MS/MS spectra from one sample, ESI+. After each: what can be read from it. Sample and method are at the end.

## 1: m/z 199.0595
strong (>30%): 140.0467 [C7H8O3+•]
medium (5-30%): 95.0491 [C6H7O+] 123.0440 [C7H7O2+ loss of C2H4O3] 155.0702 [C8H11O3+ loss of CO2]
weak (<5%): 181.0495 [C9H9O4+ loss of H2O]
Annotation: Level 2: Syringic acid | C9H10O5 | [M+H]+ | COc1cc(C(=O)O)cc(OC)c1O. It comes off at 206 s.

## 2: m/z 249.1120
strong (>30%): 159.0804 [C11H11O+ loss of C3H6O3] 249.1120 [precursor]
medium (5-30%): 129.0697 [C10H9+] 131.0854 [C10H11+] 157.0648 [C11H9O+ loss of C3H8O3] 161.0959 [C11H13O+ loss of C3H4O3] 171.0803 [C12H11O+ loss of C2H6O3] 187.0751 [C12H11O2+ loss of C2H6O2] 189.0908 [C12H13O2+ loss of C2H4O2] 189.1270 191.1052 204.0780 [C12H12O3+•] 231.1017 [C14H15O3+ loss of H2O]
weak (<5%): 111.0801 [C7H11O+] 128.0620 [C10H8+•] 133.1012 [C10H13+] 141.0697 [C11H9+] 143.0854 [C11H11+] 144.0568 [C10H8O+•] 145.0648 [C10H9O+] 163.1116 [C11H15O+ loss of C3H2O3] 170.0725 [C12H10O+•] 173.0595 [C11H9O2+ loss of C3H8O2] 175.0753 [C11H11O2+ loss of C3H6O2] 199.0749 [C13H11O2+ loss of CH6O2] 216.0778 [C13H12O3+•] 221.1172 [C13H17O3+ loss of CO] 231.1366
Annotation: Ion formula C14H17O4+; adduct and structure open. It comes off at 198 s.

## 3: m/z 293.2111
strong (>30%): 81.0700 [C6H9+] 95.0854 [C7H11+] 107.0855 [C8H11+] 149.0595 [C9H9O2+] 149.0958 [C10H13O+] 151.1116 [C10H15O+] 275.2005 [C18H27O2+ loss of H2O] 293.2104 [precursor]
medium (5-30%): 55.0547 [C4H7+] 67.0546 [C5H7+] 69.0701 [C5H9+] 79.0544 [C6H7+] 93.0696 [C7H9+] 95.0489 [C6H7O+] 97.1012 [C7H13+] 105.0334 [C7H5O+] 105.0698 [C8H9+] 119.0855 [C9H11+] 121.1010 [C9H13+] 125.0959 [C8H13O+] 127.1116 [C8H15O+] 133.1011 [C10H13+] 137.0960 [C9H13O+] 145.1011 [C11H13+] 147.1166 [C11H15+] 159.1174 [C12H15+] 163.1118 [C11H15O+] 177.1270 [C12H17O+]
Annotation: Ion formula C18H29O3+; adduct and structure open. It comes off at 256 s.

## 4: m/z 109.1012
strong (>30%): 67.0545 [C5H7+ loss of C3H6] 109.1011 [precursor]
medium (5-30%): 55.0547 [C4H7+ loss of C4H6] 79.0543 [C6H7+ loss of C2H6] 81.0700 [C6H9+ loss of C2H4]
Annotation: Ion formula C8H13+; adduct and structure open. It comes off at 237 s.

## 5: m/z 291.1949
strong (>30%): 273.1844 [C18H25O2+ loss of H2O] 291.1952 [precursor]
medium (5-30%): 57.0703 [C4H9+] 67.0545 [C5H7+] 71.0856 [C5H11+] 79.0544 [C6H7+] 81.0700 [C6H9+] 85.0647 [C5H9O+] 93.0698 [C7H9+] 95.0490 [C6H7O+] 95.0855 [C7H11+] 99.0805 [C6H11O+] 105.0698 [C8H9+] 107.0492 [C7H7O+] 109.0646 [C7H9O+] 111.0804 [C7H11O+] 119.0853 [C9H11+] 123.0802 [C8H11O+] 133.1011 [C10H13+] 135.0802 [C9H11O+] 137.0957 [C9H13O+] 145.1011 [C11H13+] 147.1169 [C11H15+] 149.0959 [C10H13O+] 151.1119 [C10H15O+] 161.0956 [C11H13O+] 163.1117 [C11H15O+] 245.1899 [C17H25O+ loss of CH2O2]
Annotation: Ion formula C18H27O3+; adduct and structure open. It comes off at 264 s.

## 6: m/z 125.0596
strong (>30%): 65.0389 [C5H5+ loss of C2H4O2] 111.0440 [C6H7O2+ loss of CH2]
medium (5-30%): 93.0334 [C6H5O+ loss of CH4O] 110.0361 125.0596 [precursor]
weak (<5%): 84.9597
Annotation: Ion formula C7H9O2+; adduct and structure open. Possibly formed in the source. It comes off at 144 s.

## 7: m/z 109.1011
strong (>30%): 67.0545 [C5H7+ loss of C3H6] 81.0700 [C6H9+ loss of C2H4] 109.1011 [precursor]
medium (5-30%): 55.0547 [C4H7+ loss of C4H6] 79.0544 [C6H7+ loss of C2H6]
weak (<5%): 107.0855
Annotation: Ion formula C8H13+; adduct and structure open. It comes off at 210 s.

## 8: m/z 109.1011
strong (>30%): 67.0545 [C5H7+ loss of C3H6] 109.1011 [precursor]
medium (5-30%): 55.0547 [C4H7+ loss of C4H6] 79.0543 [C6H7+ loss of C2H6] 81.0700 [C6H9+ loss of C2H4]
Annotation: Ion formula C8H13+; adduct and structure open. It comes off at 265 s.

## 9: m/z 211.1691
strong (>30%): 99.0440 [C5H7O2+] 107.0852 [C8H11+] 119.0858 133.1008 [C10H13+ loss of C3H10O2] 135.1167 [C10H15+ loss of C3H8O2] 153.1272 [C10H17O+ loss of C3H6O] 175.1480 [C13H19+ loss of 2 H2O]
medium (5-30%): 71.0493 [C4H7O+] 81.0335 [C5H5O+] 81.0701 [C6H9+] 91.0542 [C7H7+] 93.0699 [C7H9+] 95.0854 [C7H11+] 97.0646 [C6H9O+] 99.0804 [C6H11O+] 105.0697 [C8H9+] 109.0648 [C7H9O+] 109.1010 [C8H13+] 123.0803 [C8H11O+ loss of C5H12O] 125.0961 [C8H13O+ loss of C5H10O] 135.0803 137.0962 [C9H13O+ loss of C4H10O] 141.0907 [C8H13O2+ loss of C5H10] 147.1165 [C11H15+ loss of C2H8O2] 153.0910 [C9H13O2+ loss of C4H10] 167.0703 193.1221 211.1690 [precursor]
Annotation: Likely formula C13H22O2 ([M+H]+, ion C13H23O2+). It comes off at 250 s.

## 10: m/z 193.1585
strong (>30%): 107.0854 [C8H11+ loss of C5H10O] 133.1011 [C10H13+ loss of C3H8O] 135.1167 [C10H15+ loss of C3H6O] 175.1480 [C13H19+ loss of H2O] 193.1585 [precursor]
medium (5-30%): 71.0493 [C4H7O+] 81.0700 [C6H9+] 91.0539 [C7H7+] 93.0699 [C7H9+] 95.0492 [C6H7O+ loss of C7H14] 95.0855 [C7H11+ loss of C6H10O] 105.0698 [C8H9+ loss of C5H12O] 109.0649 [C7H9O+ loss of C6H12] 109.1013 [C8H13+ loss of C5H8O] 111.0803 [C7H11O+ loss of C6H10] 119.0855 [C9H11+ loss of C4H10O] 121.1011 [C9H13+ loss of C4H8O] 123.0802 [C8H11O+ loss of C5H10] 123.1167 [C9H15+ loss of C4H6O] 133.0647 137.0961 [C9H13O+ loss of C4H8] 147.1168 [C11H15+ loss of C2H6O] 151.1118 [C10H15O+ loss of C3H6] 161.0596 175.1126
weak (<5%): 131.0853 [C10H11+ loss of C3H10O] 135.0802 [C9H11O+ loss of C4H10]
Annotation: Likely formula C13H20O ([M+H]+, ion C13H21O+). It comes off at 250 s.
Candidates for C13H20O [M+H]+, with the chance of each: 7% Ionone, CC(=O)C=CC1C(C)=CCCC1(C)C; 5% 1-(3-methyl-6-prop-1-en-2-ylcyclohex-2-en-1-yl)propan-2-one, C=C(C)C1CCC(C)=CC1CC(C)=O; 4% pseudoionone, CC(=O)C=CC=C(C)CCC=C(C)C; 84% none of these

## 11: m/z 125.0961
strong (>30%): 55.0547 [C4H7+ loss of C4H6O] 81.0700 [C6H9+ loss of C2H4O] 125.0960 [precursor]
medium (5-30%): 55.0183 [C3H3O+ loss of C5H10] 67.0546 [C5H7+ loss of C3H6O] 69.0338 [C4H5O+ loss of C4H8] 69.0702 [C5H9+ loss of C3H4O] 79.0544 [C6H7+ loss of C2H6O] 83.0493 [C5H7O+ loss of C3H6] 83.0856 [C6H11+ loss of C2H2O] 97.1012 [C7H13+ loss of CO] 107.0855 [C8H11+ loss of H2O]
weak (<5%): 84.9598
Annotation: Ion formula C8H13O+; adduct and structure open. It comes off at 274 s.

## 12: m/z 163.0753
strong (>30%): 105.0334 [C7H5O+ loss of C3H6O] 119.0491 [C8H7O+ loss of C2H4O] 163.0752 [precursor]
medium (5-30%): 79.0543 [C6H7+ loss of C4H4O2] 81.0700 [C6H9+ loss of C4H2O2] 91.0541 [C7H7+ loss of C3H4O2] 93.0698 [C7H9+ loss of C3H2O2] 95.0490 [C6H7O+ loss of C4H4O] 95.0854 105.0697 [C8H9+ loss of C2H2O2] 107.0490 [C7H7O+ loss of C3H4O] 107.0854 [C8H11+ loss of C2O2] 117.0697 [C9H9+ loss of CH2O2] 119.0855 [C9H11+ loss of CO2] 121.0647 [C8H9O+ loss of C2H2O] 121.1010 135.1166 145.1010
weak (<5%): 55.0183 [C3H3O+] 67.0546 [C5H7+ loss of C5H4O2]
Annotation: Ion formula C10H11O2+; adduct and structure open. Possibly formed in the source. It comes off at 237 s.

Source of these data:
Source given for the study: environmental samples
Acquired on: Q Exactive
Run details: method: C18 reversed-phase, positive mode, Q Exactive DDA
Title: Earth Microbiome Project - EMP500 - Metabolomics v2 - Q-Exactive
